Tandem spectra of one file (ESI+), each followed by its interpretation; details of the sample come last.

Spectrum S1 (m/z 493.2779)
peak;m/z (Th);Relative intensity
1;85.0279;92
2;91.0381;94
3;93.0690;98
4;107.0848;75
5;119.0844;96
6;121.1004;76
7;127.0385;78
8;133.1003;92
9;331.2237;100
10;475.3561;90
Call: Composition C27H41O8+; not identified further. (p = 0.97). It comes off at 8.6 min.
Peak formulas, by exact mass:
m/z 331.2237 C21H31O3+
m/z 133.1003 C10H13+
m/z 127.0385 C6H7O3+
m/z 121.1004 C9H13+
m/z 119.0844 C9H11+
m/z 107.0848 C8H11+
m/z 93.0690 C7H9+
m/z 91.0381 C3H7O3+
m/z 85.0279 C4H5O2+

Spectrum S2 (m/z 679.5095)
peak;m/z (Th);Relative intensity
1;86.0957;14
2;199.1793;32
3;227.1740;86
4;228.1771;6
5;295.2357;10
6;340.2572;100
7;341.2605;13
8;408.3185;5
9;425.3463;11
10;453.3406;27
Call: Composition C36H67N6O6+; not identified further. Likely class: Carboxylic acids and derivatives. (p = 0.99). It comes off at 10.3 min.
Peak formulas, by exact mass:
m/z 453.3406 C24H45N4O4+
m/z 425.3463 C23H45N4O3+
m/z 340.2572 C18H34N3O3+
m/z 295.2357 C17H31N2O2+
m/z 227.1740 C12H23N2O2+
m/z 199.1793 C11H23N2O+
m/z 86.0957 C5H12N+

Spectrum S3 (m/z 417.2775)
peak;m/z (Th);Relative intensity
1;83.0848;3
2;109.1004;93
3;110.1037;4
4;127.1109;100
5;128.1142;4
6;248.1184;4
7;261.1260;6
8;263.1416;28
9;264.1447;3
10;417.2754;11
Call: Formula only (level 4): ion C29H37O2+; adduct uncertain. It comes off at 10.9 min.
Peak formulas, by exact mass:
m/z 417.2754 C29H37O2+ (precursor)
m/z 263.1416 C19H19O+
m/z 261.1260 C19H17O+
m/z 127.1109 C8H15O+
m/z 109.1004 C8H13+

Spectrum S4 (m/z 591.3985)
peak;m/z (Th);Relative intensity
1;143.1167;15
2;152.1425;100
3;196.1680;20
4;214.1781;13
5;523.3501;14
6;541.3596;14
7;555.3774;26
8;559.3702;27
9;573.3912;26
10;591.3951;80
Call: Tentative composition C33H55N2O7+. (p = 0.64). It comes off at 6.5 min.
Peak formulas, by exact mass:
m/z 591.3951 C33H55N2O7+ (precursor)
m/z 559.3702 C32H51N2O6+ (CH4O lost)
m/z 555.3774 C33H51N2O5+ (2 H2O lost)
m/z 541.3596 C32H49N2O5+ (CH6O2 lost)
m/z 523.3501 C32H47N2O4+ (CH8O3 lost)
m/z 214.1781 C12H24NO2+
m/z 196.1680 C12H22NO+
m/z 152.1425 C10H18N+
m/z 143.1167 C7H15N2O+

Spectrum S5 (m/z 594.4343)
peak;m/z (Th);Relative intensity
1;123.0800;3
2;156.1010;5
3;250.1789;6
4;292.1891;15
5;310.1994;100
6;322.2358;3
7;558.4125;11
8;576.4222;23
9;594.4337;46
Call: Tentative composition C34H60NO7+. (p = 0.73). It comes off at 9.0 min.
Peak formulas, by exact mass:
m/z 594.4337 C34H60NO7+ (precursor)
m/z 576.4222 C34H58NO6+ (H2O lost)
m/z 558.4125 C34H56NO5+ (2 H2O lost)
m/z 310.1994 C17H28NO4+
m/z 292.1891 C17H26NO3+
m/z 250.1789 C15H24NO2+
m/z 156.1010 C8H14NO2+

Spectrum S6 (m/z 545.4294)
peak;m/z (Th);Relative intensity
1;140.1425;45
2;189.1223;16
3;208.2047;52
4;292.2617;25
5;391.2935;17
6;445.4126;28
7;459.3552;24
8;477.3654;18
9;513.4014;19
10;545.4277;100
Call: Likely formula C33H56N2O4 ([M+H]+, ion C33H57N2O4+). (p = 0.81). It comes off at 8.2 min.
Peak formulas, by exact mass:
m/z 545.4277 C33H57N2O4+ (precursor)
m/z 513.4014 C32H53N2O3+ (CH4O lost)
m/z 477.3654 C28H49N2O4+ (C5H8 lost)
m/z 459.3552 C28H47N2O3+ (C5H10O lost)
m/z 445.4126 C29H53N2O+
m/z 391.2935 C23H39N2O3+
m/z 292.2617 C19H34NO+
m/z 208.2047 C14H26N+
m/z 189.1223 C8H17N2O3+
m/z 140.1425 C9H18N+

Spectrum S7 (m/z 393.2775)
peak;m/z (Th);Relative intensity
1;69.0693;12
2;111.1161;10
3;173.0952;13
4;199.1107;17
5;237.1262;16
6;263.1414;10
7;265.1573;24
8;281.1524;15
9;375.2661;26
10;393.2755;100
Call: Composition C27H37O2+; not identified further. (p = 0.97). It comes off at 10.4 min.
Peak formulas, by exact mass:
m/z 393.2755 C27H37O2+ (precursor)
m/z 375.2661 C27H35O+ (H2O lost)
m/z 281.1524 C19H21O2+
m/z 265.1573 C19H21O+
m/z 263.1414 C19H19O+
m/z 237.1262 C17H17O+
m/z 199.1107 C14H15O+
m/z 173.0952 C12H13O+
m/z 111.1161 C8H15+
m/z 69.0693 C5H9+

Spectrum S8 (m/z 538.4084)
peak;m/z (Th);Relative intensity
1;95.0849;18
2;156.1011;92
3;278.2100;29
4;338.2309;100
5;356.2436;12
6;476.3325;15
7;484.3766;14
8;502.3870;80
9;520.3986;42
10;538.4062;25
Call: Likely formula C31H55NO6 ([M+H]+, ion C31H56NO6+). (p = 0.79). It comes off at 6.8 min.
Peak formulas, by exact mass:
m/z 538.4062 C31H56NO6+ (precursor)
m/z 502.3870 C31H52NO4+ (2 H2O lost)
m/z 484.3766 C31H50NO3+ (3 H2O lost)
m/z 338.2309 C19H32NO4+
m/z 278.2100 C17H28NO2+
m/z 156.1011 C8H14NO2+
m/z 95.0849 C7H11+

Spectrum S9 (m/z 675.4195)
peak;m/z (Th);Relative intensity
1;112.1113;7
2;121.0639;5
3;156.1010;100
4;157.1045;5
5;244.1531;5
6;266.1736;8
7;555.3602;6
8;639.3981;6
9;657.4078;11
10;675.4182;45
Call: Formula only (level 4): C37H58N2O9, [M+H]+. It comes off at 6.2 min.
Peak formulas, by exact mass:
m/z 675.4182 C37H59N2O9+ (precursor)
m/z 657.4078 C37H57N2O8+ (H2O lost)
m/z 639.3981 C37H55N2O7+ (2 H2O lost)
m/z 555.3602 C29H51N2O8+
m/z 266.1736 C15H24NO3+
m/z 244.1531 C12H22NO4+
m/z 156.1010 C8H14NO2+
m/z 121.0639 C8H9O+
m/z 112.1113 C7H14N+

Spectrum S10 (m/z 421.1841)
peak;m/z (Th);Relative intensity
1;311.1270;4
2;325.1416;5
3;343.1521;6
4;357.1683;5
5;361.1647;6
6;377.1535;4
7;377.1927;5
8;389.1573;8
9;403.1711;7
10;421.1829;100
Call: Composition C22H29O8+; not identified further. (p = 0.98). It comes off at 6.5 min.
Peak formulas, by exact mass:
m/z 421.1829 C22H29O8+ (precursor)
m/z 389.1573 C21H25O7+ (CH4O lost)
m/z 377.1927 C21H29O6+ (CO2 lost)
m/z 357.1683 C21H25O5+ (CH2O2 + H2O lost)
m/z 343.1521 C20H23O5+ (C2H6O3 lost)
m/z 325.1416 C20H21O4+ (C2H8O4 lost)

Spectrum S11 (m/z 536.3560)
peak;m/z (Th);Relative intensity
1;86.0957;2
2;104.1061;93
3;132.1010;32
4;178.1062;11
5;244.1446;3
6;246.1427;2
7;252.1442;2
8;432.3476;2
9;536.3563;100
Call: C30H49NO7, seen as [M+H]+: *OCC(O)COC(OCC[N+](C)(C)C)C(=O)O with * = one 20:5 acyl chain. It comes off at 8.6 min.
Peak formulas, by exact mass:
m/z 536.3563 C30H50NO7+ (precursor)
m/z 178.1062 C7H16NO4+
m/z 132.1010 C6H14NO2+
m/z 104.1061 C5H14NO+

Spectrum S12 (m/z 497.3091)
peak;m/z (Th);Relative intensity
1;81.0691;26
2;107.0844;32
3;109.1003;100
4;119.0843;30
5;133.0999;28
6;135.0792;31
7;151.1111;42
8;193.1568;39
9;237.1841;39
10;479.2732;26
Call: Composition C27H45O8+; not identified further. (p = 0.95). It comes off at 8.6 min.
Peak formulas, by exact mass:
m/z 237.1841 C15H25O2+
m/z 193.1568 C13H21O+
m/z 151.1111 C10H15O+
m/z 135.0792 C9H11O+
m/z 133.0999 C10H13+
m/z 119.0843 C9H11+
m/z 109.1003 C8H13+
m/z 107.0844 C8H11+
m/z 81.0691 C6H9+

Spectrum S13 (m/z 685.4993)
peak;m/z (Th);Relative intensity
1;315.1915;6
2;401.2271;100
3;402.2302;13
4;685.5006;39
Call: Composition C40H70NaO7+; not identified further. (p = 0.93). It comes off at 12.0 min.
Peak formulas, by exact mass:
m/z 685.5006 C40H70NaO7+ (precursor)
m/z 401.2271 C22H34NaO5+
m/z 315.1915 C18H28NaO3+

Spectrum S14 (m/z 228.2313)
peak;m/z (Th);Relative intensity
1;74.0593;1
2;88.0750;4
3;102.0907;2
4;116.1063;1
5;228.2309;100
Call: [M+H]+ of C14H29NO: Tetradecanamide, CCCCCCCCCCCCCC(N)=O, or an isomer much like it. Likely class: Fatty Acyls. (p = 0.91). It comes off at 9.9 min.
Possible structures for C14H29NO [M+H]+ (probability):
Tetradecanamide, CCCCCCCCCCCCCC(N)=O (0.91)
something else (0.09)
Peak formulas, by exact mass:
m/z 228.2309 C14H30NO+ (precursor)
m/z 116.1063 C6H14NO+
m/z 102.0907 C5H12NO+
m/z 88.0750 C4H10NO+
m/z 74.0593 C3H8NO+

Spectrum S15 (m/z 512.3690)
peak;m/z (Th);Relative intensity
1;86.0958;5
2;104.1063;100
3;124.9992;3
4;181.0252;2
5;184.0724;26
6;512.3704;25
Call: Composition C25H55NO7P+; not identified further. Likely class: Glycerophospholipids. (p = 0.99). It comes off at 9.2 min.
Peak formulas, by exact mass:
m/z 512.3704 C25H55NO7P+ (precursor)
m/z 184.0724 C5H15NO4P+
m/z 104.1063 C5H14NO+
m/z 86.0958 C5H12N+

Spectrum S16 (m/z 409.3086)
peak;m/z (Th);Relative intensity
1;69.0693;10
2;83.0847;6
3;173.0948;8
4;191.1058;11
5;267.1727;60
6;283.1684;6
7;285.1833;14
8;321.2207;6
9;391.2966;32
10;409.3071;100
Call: Composition C28H41O2+; not identified further. (p = 0.99). It comes off at 10.9 min.
Peak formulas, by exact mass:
m/z 409.3071 C28H41O2+ (precursor)
m/z 391.2966 C28H39O+ (H2O lost)
m/z 285.1833 C19H25O2+
m/z 283.1684 C19H23O2+
m/z 267.1727 C19H23O+
m/z 191.1058 C12H15O2+
m/z 173.0948 C12H13O+
m/z 83.0847 C6H11+
m/z 69.0693 C5H9+

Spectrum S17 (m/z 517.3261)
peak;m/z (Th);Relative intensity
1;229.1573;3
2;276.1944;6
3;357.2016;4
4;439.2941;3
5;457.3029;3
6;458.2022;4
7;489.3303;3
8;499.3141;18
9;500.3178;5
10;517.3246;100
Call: Likely formula C29H44N2O6 ([M+H]+, ion C29H45N2O6+). (p = 0.81). It comes off at 7.5 min.
Peak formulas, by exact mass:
m/z 517.3246 C29H45N2O6+ (precursor)
m/z 499.3141 C29H43N2O5+ (H2O lost)
m/z 489.3303 C28H45N2O5+ (CO lost)
m/z 457.3029 C27H41N2O4+ (C2H4O2 lost)
m/z 439.2941 C27H39N2O3+ (C2H6O3 lost)
m/z 276.1944 C17H26NO2+
m/z 229.1573 C16H21O+

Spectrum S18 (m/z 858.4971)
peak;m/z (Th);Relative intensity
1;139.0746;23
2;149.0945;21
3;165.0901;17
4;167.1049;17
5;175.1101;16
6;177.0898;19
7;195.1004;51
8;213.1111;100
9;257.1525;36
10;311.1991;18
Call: Likely formula C47H68O13 ([M+NH4]+, ion C47H72NO13+). (p = 0.92). It comes off at 10.9 min.
Peak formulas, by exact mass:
m/z 311.1991 C21H27O2+
m/z 257.1525 C17H21O2+
m/z 213.1111 C11H17O4+
m/z 195.1004 C11H15O3+
m/z 177.0898 C11H13O2+
m/z 175.1101 C12H15O+
m/z 167.1049 C10H15O2+
m/z 165.0901 C10H13O2+
m/z 149.0945 C10H13O+
m/z 139.0746 C8H11O2+

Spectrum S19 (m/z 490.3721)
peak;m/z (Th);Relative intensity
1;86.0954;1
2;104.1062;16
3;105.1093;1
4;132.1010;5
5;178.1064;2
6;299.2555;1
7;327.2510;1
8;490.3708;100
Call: Composition C26H52NO7+; not identified further. (p = 0.99). It comes off at 9.0 min.
Peak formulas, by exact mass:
m/z 490.3708 C26H52NO7+ (precursor)
m/z 299.2555 C18H35O3+
m/z 178.1064 C7H16NO4+
m/z 132.1010 C6H14NO2+
m/z 104.1062 C5H14NO+

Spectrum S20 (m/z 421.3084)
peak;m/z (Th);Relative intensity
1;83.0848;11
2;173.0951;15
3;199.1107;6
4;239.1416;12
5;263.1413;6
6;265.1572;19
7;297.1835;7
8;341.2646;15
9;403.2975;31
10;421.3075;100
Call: Composition C29H41O2+; not identified further. (p = 0.94). It comes off at 10.9 min.
Peak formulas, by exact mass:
m/z 421.3075 C29H41O2+ (precursor)
m/z 403.2975 C29H39O+ (H2O lost)
m/z 297.1835 C20H25O2+
m/z 265.1572 C19H21O+
m/z 263.1413 C19H19O+
m/z 239.1416 C17H19O+
m/z 199.1107 C14H15O+
m/z 173.0951 C12H13O+
m/z 83.0848 C6H11+

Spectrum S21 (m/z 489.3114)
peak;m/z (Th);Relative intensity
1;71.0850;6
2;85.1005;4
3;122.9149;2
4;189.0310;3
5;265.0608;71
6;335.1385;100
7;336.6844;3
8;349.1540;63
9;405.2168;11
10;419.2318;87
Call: Likely formula C29H45O4P ([M+H]+, ion C29H46O4P+). Likely class: Organic phosphoric acids and derivatives. (p = 0.93). It comes off at 11.4 min.
Peak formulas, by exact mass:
m/z 419.2318 C24H36O4P+ (C5H10 lost)
m/z 405.2168 C23H34O4P+ (C6H12 lost)
m/z 349.1540 C19H26O4P+
m/z 335.1385 C18H24O4P+
m/z 265.0608 C13H14O4P+
m/z 71.0850 C5H11+

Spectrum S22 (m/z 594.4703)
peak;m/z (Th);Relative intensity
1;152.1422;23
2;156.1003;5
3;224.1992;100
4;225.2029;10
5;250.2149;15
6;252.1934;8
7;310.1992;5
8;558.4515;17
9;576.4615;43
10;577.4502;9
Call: Composition C35H64NO6+; not identified further. (p = 0.99). It comes off at 8.4 min.
Peak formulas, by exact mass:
m/z 310.1992 C17H28NO4+
m/z 252.1934 C15H26NO2+
m/z 250.2149 C16H28NO+
m/z 224.1992 C14H26NO+
m/z 156.1003 C8H14NO2+
m/z 152.1422 C10H18N+

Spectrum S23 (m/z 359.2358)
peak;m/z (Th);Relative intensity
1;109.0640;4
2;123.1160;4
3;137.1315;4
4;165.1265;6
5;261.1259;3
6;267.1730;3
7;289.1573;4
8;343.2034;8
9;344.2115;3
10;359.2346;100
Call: The ion is best explained as C26H31O+. It comes off at 11.0 min.
Peak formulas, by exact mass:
m/z 359.2346 C26H31O+ (precursor)
m/z 344.2115 C25H28O+•
m/z 343.2034 C25H27O+ (CH4 lost)
m/z 289.1573 C21H21O+ (C5H10 lost)
m/z 267.1730 C19H23O+ (C7H8 lost)
m/z 261.1259 C19H17O+ (C7H14 lost)
m/z 165.1265 C11H17O+
m/z 137.1315 C10H17+
m/z 123.1160 C9H15+
m/z 109.0640 C7H9O+

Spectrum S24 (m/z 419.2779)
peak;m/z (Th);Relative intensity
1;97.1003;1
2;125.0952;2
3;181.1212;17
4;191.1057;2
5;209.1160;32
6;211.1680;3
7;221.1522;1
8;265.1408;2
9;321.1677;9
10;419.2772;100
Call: Composition C25H39O5+; not identified further. Likely class: Prenol lipids. (p = 1.00). It comes off at 9.1 min.
Peak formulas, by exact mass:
m/z 419.2772 C25H39O5+ (precursor)
m/z 321.1677 C18H25O5+ (C7H14 lost)
m/z 265.1408 C15H21O4+
m/z 221.1522 C14H21O2+
m/z 211.1680 C13H23O2+
m/z 209.1160 C12H17O3+
m/z 191.1057 C12H15O2+
m/z 181.1212 C11H17O2+
m/z 125.0952 C8H13O+
m/z 97.1003 C7H13+

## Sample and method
Source given for the study: environmental samples
Instrument: LTQ Orbitrap Elite
This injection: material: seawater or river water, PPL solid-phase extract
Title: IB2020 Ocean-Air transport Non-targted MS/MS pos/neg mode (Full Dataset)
